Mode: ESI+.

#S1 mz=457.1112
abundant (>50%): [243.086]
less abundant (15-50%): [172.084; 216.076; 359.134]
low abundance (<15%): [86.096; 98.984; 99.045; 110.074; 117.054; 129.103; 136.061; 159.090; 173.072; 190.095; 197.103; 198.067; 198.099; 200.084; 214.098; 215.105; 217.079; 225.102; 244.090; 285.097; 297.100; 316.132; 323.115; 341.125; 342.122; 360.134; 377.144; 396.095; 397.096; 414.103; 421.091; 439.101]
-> Formula C17H21N4O9P, ion [M+H]+. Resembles flavin mononucleotide (Cc1cc2nc3c(O)nc(=O)nc-3n(CC(O)C(O)C(O)COP(=O)(O)O)c2cc1C) but not peak for peak; possibly an isomer. Elutes at 179 s.
Assigned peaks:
  m/z 98.984 H4O4P+
  m/z 117.054 C5H9O3+
  m/z 172.084 C3H15N3O3P+
  m/z 216.076 C11H10N3O2+
  m/z 297.100 C13H18N2O4P+
  m/z 323.115 C15H20N2O4P+
  m/z 341.125 C15H22N2O5P+
  m/z 359.134 C17H19N4O5+ (loss of H3PO4)
  m/z 377.144 C17H21N4O6+ (loss of HPO3)
  m/z 396.095 C16H19N3O7P+ (loss of CH3NO2)
  m/z 414.103 C16H21N3O8P+ (loss of HNCO)
  m/z 421.091 C17H18N4O7P+ (loss of 2 H2O)
  m/z 439.101 C17H20N4O8P+ (loss of H2O)

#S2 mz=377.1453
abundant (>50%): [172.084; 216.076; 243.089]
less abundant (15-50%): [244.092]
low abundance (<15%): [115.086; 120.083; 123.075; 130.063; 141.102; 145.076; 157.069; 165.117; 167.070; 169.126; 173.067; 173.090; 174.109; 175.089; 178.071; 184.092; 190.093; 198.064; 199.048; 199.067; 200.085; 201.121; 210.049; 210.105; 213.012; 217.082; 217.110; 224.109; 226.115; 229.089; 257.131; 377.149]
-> Level 3: C17H20N4O6 | [M+H]+ | Riboflavin or isomer | Cc1cc2nc3c(=O)[nH]c(=O)nc-3n(CC(O)C(O)C(O)CO)c2cc1C. Class: Organoheterocyclic compounds / Pteridines and derivatives. Elutes at 192 s.
Assigned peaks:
  m/z 145.076 C9H9N2+
  m/z 198.064 C8H10N2O4+•
  m/z 216.076 C11H10N3O2+
  m/z 243.089 C14H13NO3+•
  m/z 377.149 C17H21N4O6+ (precursor)

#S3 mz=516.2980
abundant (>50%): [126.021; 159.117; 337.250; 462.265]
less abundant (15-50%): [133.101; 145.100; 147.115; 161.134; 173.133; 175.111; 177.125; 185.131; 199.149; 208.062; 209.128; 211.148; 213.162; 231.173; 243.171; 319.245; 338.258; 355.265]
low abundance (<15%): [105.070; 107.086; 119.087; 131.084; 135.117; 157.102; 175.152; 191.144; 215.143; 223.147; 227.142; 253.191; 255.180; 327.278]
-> Likely formula C26H45NO7S ([M+H]+, ion C26H46NO7S+). Likely class: Steroids and steroid derivatives. Elutes at 255 s.
Chance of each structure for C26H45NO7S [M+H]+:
  0.30 taurohyocholic acid, CC(CCC(=O)NCCS(=O)(=O)O)C1CCC2C3C(O)C(O)C4CC(O)CCC4(C)C3CCC12C
  0.05 CC(CCC(=O)NCCS(=O)(=O)O)C1CCC2C3(O)CCC4CC(O)CCC4(C)C3CC(O)C12C
  0.03 CC(CCC(=O)NCCS(=O)(=O)O)C1CCC2C3CC(O)C4CC(O)CCC4(C)C3CC(O)C12C
  0.62 none of these
Assigned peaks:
  m/z 105.070 C8H9+
  m/z 107.086 C8H11+
  m/z 126.021 C2H8NO3S+
  m/z 131.084 C10H11+
  m/z 133.101 C10H13+
  m/z 135.117 C10H15+
  m/z 145.100 C11H13+
  m/z 147.115 C11H15+
  m/z 157.102 C12H13+
  m/z 159.117 C12H15+
  m/z 173.133 C13H17+
  m/z 175.111 C12H15O+
  m/z 208.062 C7H14NO4S+
  m/z 211.148 C16H19+
  m/z 213.162 C16H21+
  m/z 215.143 C15H19O+
  m/z 223.147 C17H19+
  m/z 227.142 C16H19O+
  m/z 231.173 C16H23O+
  m/z 337.250 C24H33O+
  m/z 338.258 C24H34O+•
  m/z 355.265 C21H39O2S+
  m/z 462.265 C26H40NO4S+ (loss of 3 H2O)

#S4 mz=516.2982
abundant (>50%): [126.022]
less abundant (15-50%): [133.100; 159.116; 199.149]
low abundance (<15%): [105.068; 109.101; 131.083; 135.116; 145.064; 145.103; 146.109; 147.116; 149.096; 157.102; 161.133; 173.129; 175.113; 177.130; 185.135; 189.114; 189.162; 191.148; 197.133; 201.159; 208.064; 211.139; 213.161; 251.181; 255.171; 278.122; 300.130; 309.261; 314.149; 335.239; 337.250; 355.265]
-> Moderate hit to taurohyocholic acid, CC(CCC(=O)NCCS(=O)(=O)O)C1CCC2C3C(O)C(O)C4CC(O)CCC4(C)C3CCC12C; C26H45NO7S as [M+H]+. The formula is firmer than the structure. Compound class: Lipids and lipid-like molecules / Steroids and steroid derivatives. Elutes at 270 s.
Assigned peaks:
  m/z 109.101 C8H13+
  m/z 126.022 C2H8NO3S+
  m/z 135.116 C10H15+
  m/z 145.103 C8H17S+
  m/z 147.116 C11H15+
  m/z 157.102 C12H13+
  m/z 159.116 C12H15+
  m/z 161.133 C12H17+
  m/z 177.130 C9H21OS+
  m/z 185.135 C11H21S+
  m/z 197.133 C15H17+
  m/z 208.064 C7H14NO4S+
  m/z 337.250 C24H33O+
  m/z 355.265 C21H39O2S+

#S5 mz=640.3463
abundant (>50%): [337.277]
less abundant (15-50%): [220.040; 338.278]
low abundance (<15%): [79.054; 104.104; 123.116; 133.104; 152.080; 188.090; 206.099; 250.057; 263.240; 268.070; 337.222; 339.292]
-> Ion formula C29H55NO12P+; adduct and structure open. Likely class: Glycerophospholipids. Elutes at 367 s.
Assigned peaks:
  m/z 188.090 C8H14NO4+
  m/z 337.222 C16H33O7+
  m/z 337.277 C24H35N+•

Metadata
Source: Mus musculus
Acquired on: maXis
Treatment: antibiotics and bile acid gavage
Material: liver
Study: Antibiotic Mice Liver data
Tags: Antibiotics, Gavage, Bile acids
